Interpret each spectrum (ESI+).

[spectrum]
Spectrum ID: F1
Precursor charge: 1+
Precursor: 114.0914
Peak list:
- 67.0543; 3 (C5H7+ (CH5NO lost))
- 68.0495; 5 (C4H6N+ (C2H6O lost))
- 69.0335; 9 (C4H5O+ (C2H7N lost))
- 69.0699; 11 (C5H9+ (CH3NO lost))
- 70.0651; 9 (C4H8N+ (C2H4O lost))
- 71.0491; 3 (C4H7O+ (C2H5N lost))
- 79.0542; 5 (C6H7+ (H2O + NH3 lost))
- 86.0599; 6 (C4H8NO+ (C2H4 lost))
- 87.0440; 3
- 96.0443; 3
- 96.0807; 4 (C6H10N+ (H2O lost))
- 97.0284; 3
- 97.0647; 4 (C6H9O+ (NH3 lost))
- 114.0912; 100 (C6H12NO+ (precursor))
Call: Composition C6H12NO+; not identified further. RT 0.4 min.

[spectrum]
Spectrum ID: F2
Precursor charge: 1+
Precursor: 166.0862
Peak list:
- 84.9596; 23
- 100.0231; 5
- 102.9702; 7
- 105.0335; 9 (C7H5O+ (C2H7NO lost))
- 107.0491; 3
- 107.0855; 3
- 109.0284; 5 (C6H5O2+ (C3H7N lost))
- 120.0807; 100 (C8H10N+ (CH2O2 lost))
- 120.9807; 4
- 121.0840; 6
- 123.0440; 6 (C7H7O2+ (C2H5N lost))
- 131.0491; 4
- 149.0596; 4 (C9H9O2+ (NH3 lost))
- 166.0858; 26 (C9H12NO2+ (precursor))
Call: Composition C9H12NO2+; not identified further. RT 0.4 min.

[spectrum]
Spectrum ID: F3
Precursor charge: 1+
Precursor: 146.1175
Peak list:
- 58.0654; 31 (C3H8N+ (C4H8O2 lost))
- 60.0558; 8
- 86.0600; 90 (C4H8NO+ (C3H8O lost))
- 86.0963; 61 (C5H12N+ (C2H4O2 lost))
- 87.0440; 100 (C4H7O2+ (C3H9N lost))
- 100.0757; 18 (C5H10NO+ (C2H6O lost))
- 104.0705; 14 (C4H10NO2+ (C3H6 lost))
- 118.0859; 7 (C5H12NO2+ (C2H4 lost))
- 119.0492; 12
- 123.9642; 25
- 128.0704; 13
- 128.0814; 8
- 129.0180; 15
- 146.1173; 64 (C7H16NO2+ (precursor))
Call: Composition C7H16NO2+; not identified further. Likely class: Carboxylic acids and derivatives. RT 0.4 min.

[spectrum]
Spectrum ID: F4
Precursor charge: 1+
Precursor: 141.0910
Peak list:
- 55.0181; 7 (C3H3O+ (C5H10O lost))
- 67.0543; 7 (C5H7+ (C3H6O2 lost))
- 71.0491; 7 (C4H7O+ (C4H6O lost))
- 72.9371; 6
- 81.0698; 8 (C6H9+ (C2H4O2 lost))
- 95.0491; 13 (C6H7O+ (C2H6O lost))
- 95.0854; 21 (C7H11+ (CH2O2 lost))
- 97.0647; 100 (C6H9O+ (C2H4O lost))
- 109.0283; 7
- 113.9636; 16
- 123.0804; 7 (C8H11O+ (H2O lost))
- 124.0755; 8
- 131.9741; 10
- 141.0909; 14 (C8H13O2+ (precursor))
Call: Composition C8H13O2+; not identified further. May be an in-source fragment. RT 0.4 min.

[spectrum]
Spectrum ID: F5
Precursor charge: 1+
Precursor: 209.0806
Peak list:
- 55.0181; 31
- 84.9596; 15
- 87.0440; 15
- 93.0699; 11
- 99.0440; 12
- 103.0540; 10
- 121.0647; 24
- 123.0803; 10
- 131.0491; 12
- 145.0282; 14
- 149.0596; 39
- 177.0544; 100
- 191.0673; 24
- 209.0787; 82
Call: Unassigned. RT 0.4 min.

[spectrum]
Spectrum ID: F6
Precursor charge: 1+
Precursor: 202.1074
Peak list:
- 62.0602; 4
- 81.0699; 2 (C6H9+ (C3H7NO4 lost))
- 86.0599; 5
- 86.0963; 2
- 87.0440; 2 (C4H7O2+ (C5H9NO2 lost))
- 98.0600; 3
- 99.0440; 4 (C5H7O2+ (C4H9NO2 lost))
- 102.0913; 10
- 125.0594; 2 (C7H9O2+ (C2H7NO2 lost))
- 169.0493; 2
- 184.0966; 4 (C9H14NO3+ (H2O lost))
- 184.1330; 5
- 185.0806; 2 (C9H13O4+ (NH3 lost))
- 202.1072; 100 (C9H16NO4+ (precursor))
Call: Composition C9H16NO4+; not identified further. RT 0.4 min.

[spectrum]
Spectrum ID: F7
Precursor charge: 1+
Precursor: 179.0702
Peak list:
- 55.0181; 24 (C3H3O+ (C7H8O2 lost))
- 73.0284; 41 (C3H5O2+ (C7H6O lost))
- 91.0541; 10 (C7H7+ (C3H4O3 lost))
- 105.0333; 10 (C7H5O+ (C3H6O2 lost))
- 105.0698; 12 (C8H9+ (C2H2O3 lost))
- 119.0491; 39 (C8H7O+ (C2H4O2 lost))
- 133.0647; 17 (C9H9O+ (CH2O2 lost))
- 137.0597; 13 (C8H9O2+ (C2H2O lost))
- 147.0439; 100 (C9H7O2+ (CH4O lost))
- 153.0499; 13
- 155.9744; 10
- 157.0177; 34
- 161.0595; 43 (C10H9O2+ (H2O lost))
- 179.0708; 68 (C10H11O3+ (precursor))
Call: Ion C10H11O3+, likely [M+H]+ of C10H10O3; structure open. RT 0.4 min.
Chance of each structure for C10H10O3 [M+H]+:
  0.15 Methyl 4-hydroxycinnamate, COC(=O)C=Cc1ccc(O)cc1
  0.14 Coniferyl aldehyde, COc1cc(C=CC=O)ccc1O
  0.03 3-(3-hydroxy-4-methoxyphenyl)prop-2-enal, COc1ccc(C=CC=O)cc1O
  0.68 none of these

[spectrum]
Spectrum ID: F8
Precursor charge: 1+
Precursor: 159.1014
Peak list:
- 70.0652; 19
- 71.0491; 19 (C4H7O+ (C4H8O2 lost))
- 81.0698; 14 (C6H9+ (C2H6O3 lost))
- 95.0491; 7 (C6H7O+ (C2H8O2 lost))
- 95.0854; 32 (C7H11+ (CH2O2 + H2O lost))
- 97.0647; 100 (C6H9O+ (C2H6O2 lost))
- 99.0440; 15 (C5H7O2+ (C3H8O lost))
- 113.0595; 23 (C6H9O2+ (C2H6O lost))
- 113.0708; 13
- 113.9636; 26
- 123.0803; 12 (C8H11O+ (2 H2O lost))
- 131.9742; 18
- 141.0546; 10
- 141.0909; 66 (C8H13O2+ (H2O lost))
Call: Best formula C8H14O3 as [M+H]+; not identified further. RT 0.5 min.

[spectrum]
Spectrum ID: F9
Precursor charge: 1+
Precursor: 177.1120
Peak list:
- 58.0654; 3
- 81.0698; 6 (C6H9+ (C2H8O4 lost))
- 95.0854; 7 (C7H11+ (CH6O4 lost))
- 97.0647; 95 (C6H9O+ (C2H8O3 lost))
- 98.0681; 4
- 119.0491; 8
- 121.0646; 4
- 123.0803; 11 (C8H11O+ (3 H2O lost))
- 128.0704; 3
- 141.0908; 100 (C8H13O2+ (2 H2O lost))
- 142.0943; 5
- 149.0595; 6
- 151.0541; 4
- 158.0806; 3
Call: Ion C8H17O4+, likely [M+H]+ of C8H16O4; structure open. RT 0.5 min.
Chance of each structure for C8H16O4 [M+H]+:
  0.18 CC(O)C1(O)CCC(O)OC1C (in silico)
  0.04 2,3-Dihydropyrenophorolic acid, CC(O)CCC(O)CCC(=O)O
  0.78 none of these

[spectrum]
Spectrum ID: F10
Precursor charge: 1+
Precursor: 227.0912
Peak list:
- 93.0697; 3
- 100.1120; 13
- 121.0647; 8 (C8H9O+ (C3H6O4 lost))
- 131.0490; 4
- 137.0596; 7 (C8H9O2+ (C3H6O3 lost))
- 149.0596; 16 (C9H9O2+ (C2H6O3 lost))
- 155.0699; 4
- 159.0438; 5 (C10H7O2+ (CH8O3 lost))
- 167.0701; 100 (C9H11O3+ (C2H4O2 lost))
- 168.0737; 4
- 177.0544; 42 (C10H9O3+ (CH6O2 lost))
- 209.0797; 14 (C11H13O4+ (H2O lost))
- 209.1640; 4
- 227.0887; 11 (C11H15O5+ (precursor))
Call: Ion C11H15O5+, likely [M+H]+ of C11H14O5; structure open. RT 0.5 min.

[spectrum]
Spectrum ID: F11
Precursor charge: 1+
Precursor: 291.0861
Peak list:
- 95.0491; 3 (C6H7O+ (C9H8O5 lost))
- 123.0439; 49 (C7H7O2+ (C8H8O4 lost))
- 124.0472; 3
- 139.0389; 100 (C7H7O3+ (C8H8O3 lost))
- 140.0422; 4
- 147.0439; 18 (C9H7O2+ (C6H8O4 lost))
- 151.0388; 3 (C8H7O3+ (C7H8O3 lost))
- 161.0595; 5 (C10H9O2+ (C5H6O4 lost))
- 165.0545; 17 (C9H9O3+ (C6H6O3 lost))
- 179.0704; 3 (C10H11O3+ (C5H4O3 lost))
- 200.0851; 5
- 207.0651; 11 (C11H11O4+ (C4H4O2 lost))
- 272.1483; 4
- 291.0873; 8 (C15H15O6+ (precursor))
Call: epicatechin, C15H14O6, [M+H]+, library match (level 2). SMILES Oc1cc(O)c2c(c1)OC(c1ccc(O)c(O)c1)C(O)C2 Alternative with the same formula: 3`,4,4`,5,7-Pentahydroxyflavan (Oc1cc(O)c2c(c1)OC(c1ccc(O)c(O)c1)CC2O). RT 0.5 min.

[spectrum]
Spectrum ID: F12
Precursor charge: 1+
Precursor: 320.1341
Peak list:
- 85.0284; 28 (C4H5O2+)
- 97.0284; 9 (C5H5O2+)
- 99.0439; 7 (C5H7O2+)
- 104.0706; 6
- 109.0284; 49 (C6H5O2+)
- 125.0234; 6 (C6H5O3+ (C7H17NO5 lost))
- 127.0389; 10 (C6H7O3+ (C7H15NO5 lost))
- 141.0545; 100 (C7H9O3+ (C6H13NO5 lost))
- 145.0495; 10 (C6H9O4+ (C7H13NO4 lost))
- 157.0493; 14 (C7H9O4+ (C6H13NO4 lost))
- 158.0811; 7 (C7H12NO3+ (C6H10O5 lost))
- 178.1188; 6
- 284.1486; 7
- 302.1596; 11
Call: Composition C13H22NO8+; not identified further. Likely class: Organooxygen compounds. RT 0.5 min.

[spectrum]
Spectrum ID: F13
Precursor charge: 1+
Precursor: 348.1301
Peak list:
- 122.0811; 5 (C4H12NO3+)
- 151.0752; 10 (C9H11O2+ (C6H7N5O3 lost))
- 176.0816; 9 (C9H10N3O+ (C6H8N2O4 lost))
- 188.0819; 7 (C10H10N3O+ (C5H8N2O4 lost))
- 203.0924; 11 (C10H11N4O+ (C5H7NO4 lost))
- 214.0609; 9 (C11H8N3O2+ (C4H10N2O3 lost))
- 216.0879; 68 (C10H10N5O+ (C5H8O4 lost))
- 217.0911; 4
- 231.0870; 4 (C11H11N4O2+ (C4H7NO3 lost))
- 259.0821; 9 (C12H11N4O3+ (C3H7NO2 lost))
- 277.0927; 7 (C12H13N4O4+ (C3H5NO lost))
- 303.1084; 45 (C14H15N4O4+ (CH3NO lost))
- 304.1117; 4
- 348.1298; 100 (C15H18N5O5+ (precursor))
Call: [M+H]+ of C15H17N5O5: Kinetin Riboside, OCC1OC(n2cnc3c(NCc4ccco4)ncnc32)C(O)C1O, or an isomer much like it. RT 0.5 min.
Chance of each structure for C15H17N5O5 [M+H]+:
  0.48 Kinetin Riboside, OCC1OC(n2cnc3c(NCc4ccco4)ncnc32)C(O)C1O
  0.06 CC#Cc1nc(N)c2c(C(N)=O)cn(C3OC(CO)C(O)C3O)c2n1
  0.46 none of these

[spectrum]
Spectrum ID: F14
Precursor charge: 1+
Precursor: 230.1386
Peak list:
- 70.0651; 9 (C4H8N+ (C7H12O4 lost))
- 81.0699; 6 (C6H9+ (C5H11NO4 lost))
- 85.0647; 5 (C5H9O+ (C6H11NO3 lost))
- 86.0963; 6 (C5H12N+ (C6H8O4 lost))
- 90.0913; 5 (C4H12NO+ (C7H8O3 lost))
- 97.0647; 5 (C6H9O+ (C5H11NO3 lost))
- 99.0438; 5 (C5H7O2+ (C6H13NO2 lost))
- 130.1226; 9 (C7H16NO+ (C4H4O3 lost))
- 132.0652; 5 (C5H10NO3+ (C6H10O lost))
- 158.0808; 5 (C7H12NO3+ (C4H8O lost))
- 167.0700; 9 (C9H11O3+ (C2H9NO lost))
- 212.0917; 8
- 212.1275; 14 (C11H18NO3+ (H2O lost))
- 230.1383; 100 (C11H20NO4+ (precursor))
Call: Composition C11H20NO4+; not identified further. RT 0.5 min.

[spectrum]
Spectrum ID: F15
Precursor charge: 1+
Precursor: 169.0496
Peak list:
- 81.0698; 15 (C6H9+ (C2O4 lost))
- 95.0854; 17
- 109.0283; 39 (C6H5O2+ (C2H4O2 lost))
- 109.0647; 25
- 111.0440; 15 (C6H7O2+ (C2H2O2 lost))
- 123.0803; 32
- 128.9506; 20
- 130.9817; 15
- 141.0545; 100 (C7H9O3+ (CO lost))
- 141.0908; 16
- 144.9973; 43
- 146.9612; 25
- 151.0752; 21
- 169.0493; 98 (C8H9O4+ (precursor))
Call: Ion C8H9O4+, likely [M+H]+ of C8H8O4; structure open. RT 0.6 min.
Chance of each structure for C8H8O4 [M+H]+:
  0.09 2,6-Dimethoxyquinone, COC1=CC(=O)C=C(OC)C1=O
  0.05 2,5-dihydroxy-4-methoxybenzaldehyde, COc1cc(O)c(C=O)cc1O
  0.86 none of these

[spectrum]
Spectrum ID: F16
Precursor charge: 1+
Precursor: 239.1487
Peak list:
- 59.0494; 3
- 89.0596; 100 (C4H9O2+ (C6H14O4 lost))
- 95.0492; 4
- 99.0439; 4
- 105.0335; 8 (C7H5O+ (C3H18O5 lost))
- 107.0702; 4 (C4H11O3+ (C6H12O3 lost))
- 109.0647; 3
- 133.0858; 43 (C6H13O3+ (C4H10O3 lost))
- 151.0964; 4
- 163.0753; 5
- 177.1123; 6 (C8H17O4+ (C2H6O2 lost))
- 195.1228; 10 (C8H19O5+ (C2H4O lost))
- 221.0789; 6
- 239.1483; 10 (C10H23O6+ (precursor))
Call: Composition C10H23O6+; not identified further. May be an in-source fragment. RT 0.6 min.

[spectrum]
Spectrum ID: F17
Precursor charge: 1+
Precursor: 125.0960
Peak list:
- 55.0181; 7 (C3H3O+ (C5H10 lost))
- 55.0545; 15 (C4H7+ (C4H6O lost))
- 69.0335; 18 (C4H5O+ (C4H8 lost))
- 69.0699; 9 (C5H9+ (C3H4O lost))
- 79.0542; 27 (C6H7+ (C2H6O lost))
- 80.0494; 9
- 81.0698; 19 (C6H9+ (C2H4O lost))
- 83.0490; 48 (C5H7O+ (C3H6 lost))
- 84.9596; 13
- 97.0284; 10
- 97.0647; 37 (C6H9O+ (C2H4 lost))
- 107.0854; 63 (C8H11+ (H2O lost))
- 108.0443; 12
- 125.0960; 100 (C8H13O+ (precursor))
Call: Composition C8H13O+; not identified further. May be an in-source fragment. RT 0.7 min.

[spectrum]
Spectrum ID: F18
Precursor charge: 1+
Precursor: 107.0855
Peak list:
- 53.0389; 4 (C4H5+ (C4H6 lost))
- 65.0387; 6 (C5H5+ (C3H6 lost))
- 67.0544; 6 (C5H7+ (C3H4 lost))
- 79.0542; 84 (C6H7+ (C2H4 lost))
- 80.0495; 9
- 80.0576; 4
- 88.0755; 3
- 91.0541; 82 (C7H7+ (CH4 lost))
- 92.0573; 3
- 95.0490; 9
- 105.0698; 35
- 107.0854; 100 (C8H11+ (precursor))
Call: Composition C8H11+; not identified further. May be an in-source fragment. RT 0.7 min.

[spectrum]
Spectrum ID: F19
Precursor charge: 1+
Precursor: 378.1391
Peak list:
- 85.0283; 11 (C4H5O2+)
- 95.0491; 5 (C6H7O+)
- 97.0283; 5 (C5H5O2+)
- 122.0810; 7
- 123.0438; 12 (C7H7O2+)
- 140.0467; 34 (C7H8O3+•)
- 145.0498; 5 (C6H9O4+)
- 155.0700; 46 (C8H11O3+)
- 180.0866; 7 (C6H14NO5+ (C9H10O5 lost))
- 181.0499; 11 (C9H9O4+ (C6H15NO6 lost))
- 181.0858; 42 (C10H13O3+ (C5H11NO7 lost))
- 199.0600; 100 (C9H11O5+ (C6H13NO5 lost))
- 199.0965; 31 (C10H15O4+ (C5H9NO6 lost))
- 200.0637; 6
Call: [M+NH4]+ of C15H20O10: Glucosyringic acid, COc1cc(C(=O)O)cc(OC)c1OC1OC(CO)C(O)C(O)C1O, or an isomer much like it. Likely class: Tannins. RT 0.8 min.
Chance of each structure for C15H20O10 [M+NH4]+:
  0.35 Glucosyringic acid, COc1cc(C(=O)O)cc(OC)c1OC1OC(CO)C(O)C(O)C1O
  0.18 Benzoic acid + 1O, 2MeO, O-Hex, COc1cc(C(=O)OC2OC(CO)C(O)C(O)C2O)cc(OC)c1O
  0.47 none of these

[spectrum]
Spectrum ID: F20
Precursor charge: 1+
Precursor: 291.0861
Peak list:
- 123.0439; 49 (C7H7O2+ (C8H8O4 lost))
- 124.0471; 2
- 139.0388; 100 (C7H7O3+ (C8H8O3 lost))
- 140.0422; 4
- 147.0439; 17 (C9H7O2+ (C6H8O4 lost))
- 151.0389; 3 (C8H7O3+ (C7H8O3 lost))
- 161.0596; 4 (C10H9O2+ (C5H6O4 lost))
- 165.0545; 19 (C9H9O3+ (C6H6O3 lost))
- 179.0700; 3 (C10H11O3+ (C5H4O3 lost))
- 207.0650; 10 (C11H11O4+ (C4H4O2 lost))
- 291.0864; 7 (C15H15O6+ (precursor))
Call: C15H14O6, seen as [M+H]+. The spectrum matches epicatechin, Oc1cc(O)c2c(c1)OC(c1ccc(O)c(O)c1)C(O)C2 (MSI level 2). The spectrum does not separate it from 3`,4,4`,5,7-Pentahydroxyflavan (Oc1cc(O)c2c(c1)OC(c1ccc(O)c(O)c1)CC2O). RT 0.9 min.

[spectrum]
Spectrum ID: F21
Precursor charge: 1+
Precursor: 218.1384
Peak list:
- 99.0440; 21 (C5H7O2+ (C5H13NO2 lost))
- 104.0706; 26
- 113.0597; 11 (C6H9O2+ (C4H11NO2 lost))
- 128.9506; 10
- 141.0909; 9 (C8H13O2+ (C2H7NO2 lost))
- 155.1065; 12 (C9H15O2+ (CH5NO2 lost))
- 165.0909; 24 (C10H13O2+ (2 H2O + NH3 lost))
- 176.9717; 33
- 183.1015; 92 (C10H15O3+ (H2O + NH3 lost))
- 190.1436; 100 (C9H20NO3+ (CO lost))
- 194.9436; 51
- 194.9818; 20
- 200.1279; 16 (C10H18NO3+ (H2O lost))
- 218.1385; 21 (C10H20NO4+ (precursor))
Call: Composition C10H20NO4+; not identified further. RT 0.9 min.

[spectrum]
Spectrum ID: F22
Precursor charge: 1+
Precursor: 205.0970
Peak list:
- 107.0855; 3
- 118.0648; 3 (C8H8N+ (C3H5NO2 lost))
- 123.0803; 8
- 132.0807; 3 (C9H10N+ (C2H3NO2 lost))
- 144.0807; 7 (C10H10N+ (CH3NO2 lost))
- 146.0599; 50 (C9H8NO+ (C2H5NO lost))
- 147.0415; 9
- 151.0753; 5
- 159.0915; 6 (C10H11N2+ (CH2O2 lost))
- 169.0857; 5
- 187.0715; 4
- 187.0962; 3
- 188.0704; 100 (C11H10NO2+ (NH3 lost))
- 189.0738; 8
Call: [M+H]+ of C11H12N2O2. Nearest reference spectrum Tryptophan, NC(Cc1c[nH]c2ccccc12)C(=O)O; the fit is partial, so an isomer is as likely. Ambiguous: O=C(O)CNCc1c[nH]c2ccccc12 fits too. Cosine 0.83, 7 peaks. RT 0.9 min.

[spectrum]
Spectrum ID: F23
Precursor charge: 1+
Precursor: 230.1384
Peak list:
- 72.0808; 30
- 81.0698; 14 (C6H9+ (C5H11NO4 lost))
- 84.0444; 15
- 85.0648; 16 (C5H9O+ (C6H11NO3 lost))
- 86.0964; 22
- 90.0913; 53
- 95.0855; 12 (C7H11+ (C4H9NO4 lost))
- 97.0648; 13 (C6H9O+ (C5H11NO3 lost))
- 107.0855; 28 (C8H11+ (C3H9NO4 lost))
- 116.0705; 28
- 118.0862; 13
- 130.1226; 85
- 183.1135; 16
- 230.1388; 100 (C11H20NO4+ (precursor))
Call: Composition C11H20NO4+; not identified further. RT 0.9 min.

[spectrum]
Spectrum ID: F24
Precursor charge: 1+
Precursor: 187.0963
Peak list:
- 81.0699; 36 (C6H9+ (C3H6O4 lost))
- 88.0214; 13
- 95.0854; 32 (C7H11+ (C2H4O4 lost))
- 99.0805; 12 (C6H11O+ (C3H4O3 lost))
- 105.0698; 12 (C8H9+ (CH6O4 lost))
- 109.0647; 13 (C7H9O+ (C2H6O3 lost))
- 123.0803; 100 (C8H11O+ (CH2O2 + H2O lost))
- 127.0754; 16 (C7H11O2+ (C2H4O2 lost))
- 141.0909; 35 (C8H13O2+ (CH2O2 lost))
- 146.0599; 12
- 151.0752; 42 (C9H11O2+ (2 H2O lost))
- 155.0337; 12
- 169.0858; 30 (C9H13O3+ (H2O lost))
- 187.0958; 17 (C9H15O4+ (precursor))
Call: Composition C9H15O4+; not identified further. RT 1.0 min.

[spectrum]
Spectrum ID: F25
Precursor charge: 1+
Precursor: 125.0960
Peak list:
- 55.0181; 9 (C3H3O+ (C5H10 lost))
- 55.0545; 16 (C4H7+ (C4H6O lost))
- 69.0335; 24 (C4H5O+ (C4H8 lost))
- 69.0699; 11 (C5H9+ (C3H4O lost))
- 79.0542; 30 (C6H7+ (C2H6O lost))
- 80.0494; 15
- 81.0699; 21 (C6H9+ (C2H4O lost))
- 83.0490; 40 (C5H7O+ (C3H6 lost))
- 84.9596; 26
- 97.0284; 16
- 97.0647; 43 (C6H9O+ (C2H4 lost))
- 107.0854; 56 (C8H11+ (H2O lost))
- 108.0443; 10
- 125.0961; 100 (C8H13O+ (precursor))
Call: Composition C8H13O+; not identified further. RT 1.1 min.

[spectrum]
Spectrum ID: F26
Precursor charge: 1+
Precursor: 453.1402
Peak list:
- 85.0284; 13 (C4H5O2+)
- 97.0287; 2
- 123.0439; 47 (C7H7O2+)
- 124.0478; 3
- 139.0389; 100 (C7H7O3+)
- 140.0421; 3
- 140.0684; 3
- 147.0437; 10 (C9H7O2+)
- 151.0391; 3
- 165.0551; 17 (C9H9O3+)
- 259.0175; 3
- 273.0753; 5 (C15H13O5+ (C6H12O6 lost))
- 291.0853; 17 (C15H15O6+ (C6H10O5 lost))
- 413.2661; 13
Call: Ion C21H25O11+, likely [M+H]+ of C21H24O11; structure open. RT 1.1 min.
Chance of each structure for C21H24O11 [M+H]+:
  0.50 Catechin 7-O-glucopyranoside, OCC1OC(Oc2cc(O)c3c(c2)OC(c2ccc(O)c(O)c2)C(O)C3)C(O)C(O)C1O
  0.17 Catechin-5-O-glucoside, OCC1OC(Oc2cc(O)cc3c2CC(O)C(c2ccc(O)c(O)c2)O3)C(O)C(O)C1O
  0.07 Catechin 4'-O-glucopyranoside, OCC1OC(Oc2ccc(C3Oc4cc(O)cc(O)c4CC3O)cc2O)C(O)C(O)C1O
  0.05 Catechin 3'-glucoside, OCC1OC(Oc2cc(C3Oc4cc(O)cc(O)c4CC3O)ccc2O)C(O)C(O)C1O
  0.21 none of these

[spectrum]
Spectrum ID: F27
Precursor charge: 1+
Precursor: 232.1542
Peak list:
- 72.0808; 100
- 81.0698; 24 (C6H9+ (C5H13NO4 lost))
- 95.0491; 29 (C6H7O+ (C5H15NO3 lost))
- 99.0804; 29 (C6H11O+ (C5H11NO3 lost))
- 109.0648; 21 (C7H9O+ (C4H13NO3 lost))
- 111.0803; 35 (C7H11O+ (C4H11NO3 lost))
- 142.1224; 34
- 151.0752; 24 (C9H11O2+ (C2H11NO2 lost))
- 155.0703; 19 (C8H11O3+ (C3H11NO lost))
- 179.1065; 60 (C11H15O2+ (2 H2O + NH3 lost))
- 188.1279; 32 (C9H18NO3+ (C2H4O lost))
- 197.0802; 21
- 197.1175; 27 (C11H17O3+ (H2O + NH3 lost))
- 215.0904; 19
Call: Composition C11H22NO4+; not identified further. RT 1.1 min.

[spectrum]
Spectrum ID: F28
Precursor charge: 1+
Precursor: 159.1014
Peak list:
- 55.9346; 8
- 71.0491; 8 (C4H7O+ (C4H8O2 lost))
- 81.0698; 30 (C6H9+ (C2H6O3 lost))
- 95.0854; 50 (C7H11+ (CH2O2 + H2O lost))
- 97.0647; 96 (C6H9O+ (C2H6O2 lost))
- 99.0803; 21 (C6H11O+ (C2H4O2 lost))
- 113.0595; 10 (C6H9O2+ (C2H6O lost))
- 113.0959; 14 (C7H13O+ (CH2O2 lost))
- 113.9636; 25
- 123.0803; 37 (C8H11O+ (2 H2O lost))
- 128.9506; 7
- 131.9741; 17
- 141.0908; 100 (C8H13O2+ (H2O lost))
- 146.9612; 10
Call: Ion C8H15O3+, likely [M+H]+ of C8H14O3; structure open. RT 1.1 min.

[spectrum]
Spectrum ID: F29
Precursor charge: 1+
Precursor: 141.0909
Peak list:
- 55.0181; 9 (C3H3O+ (C5H10O lost))
- 67.0543; 7 (C5H7+ (C3H6O2 lost))
- 74.0963; 13
- 81.0698; 31 (C6H9+ (C2H4O2 lost))
- 85.0283; 13 (C4H5O2+ (C4H8 lost))
- 95.0491; 11 (C6H7O+ (C2H6O lost))
- 95.0854; 43 (C7H11+ (CH2O2 lost))
- 97.0647; 100 (C6H9O+ (C2H4O lost))
- 113.0960; 12 (C7H13O+ (CO lost))
- 113.9636; 12
- 117.9660; 7
- 123.0803; 22 (C8H11O+ (H2O lost))
- 131.9741; 8
- 141.0909; 22 (C8H13O2+ (precursor))
Call: Composition C8H13O2+; not identified further. RT 1.2 min.

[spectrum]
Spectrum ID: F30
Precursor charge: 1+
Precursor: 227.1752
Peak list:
- 100.1120; 100 (C6H14N+ (C6H9NO2 lost))
- 109.0647; 6 (C7H9O+ (C5H14N2O lost))
- 109.1012; 6 (C8H13+ (C4H10N2O2 lost))
- 123.0802; 10 (C8H11O+ (C4H12N2O lost))
- 155.0702; 6
- 163.9399; 8
- 165.0908; 6
- 167.0701; 22
- 178.0622; 7
- 181.0495; 6
- 181.9506; 6
- 209.0805; 12
- 209.1657; 28
- 227.1753; 58 (C12H23N2O2+ (precursor))
Call: Composition C12H23N2O2+; not identified further. RT 1.2 min.

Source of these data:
Source given for the study: built environment
Instrument: Q Exactive
Preparation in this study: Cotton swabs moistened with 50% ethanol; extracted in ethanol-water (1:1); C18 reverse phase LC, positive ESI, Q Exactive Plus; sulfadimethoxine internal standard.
Surface location: couch_Rarmrest
Method: C18 positive ESI Q Exactive Plus
Setting: teaching building
Extract: 50% ethanol
Material: cloth surface swab
Data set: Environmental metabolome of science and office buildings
